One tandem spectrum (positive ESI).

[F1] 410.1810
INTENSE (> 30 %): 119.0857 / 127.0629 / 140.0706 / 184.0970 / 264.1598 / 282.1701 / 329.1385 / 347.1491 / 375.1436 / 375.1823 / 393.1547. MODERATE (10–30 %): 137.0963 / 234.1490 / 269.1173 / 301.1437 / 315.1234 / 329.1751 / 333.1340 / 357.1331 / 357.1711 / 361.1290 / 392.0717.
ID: Fragments: 393.1547 C20H25O8+, 375.1436 C20H23O7+, 282.1701 C15H24NO4+, 264.1598 C15H22NO3+, 184.0970 C9H14NO3+, 119.0857 C9H11+. Ion formula C20H28NO8+; adduct and structure open. Retention 5.8 min.

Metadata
Source given for the study: Ocean Environmental Samples
Mass spectrometer: Q Exactive
Study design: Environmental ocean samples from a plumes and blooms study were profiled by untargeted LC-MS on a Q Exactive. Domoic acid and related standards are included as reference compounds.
Method: Q Exactive LC-MS
Project: 220420 PlumesBlooms EnvMetabOrbi
Keywords: Ocean
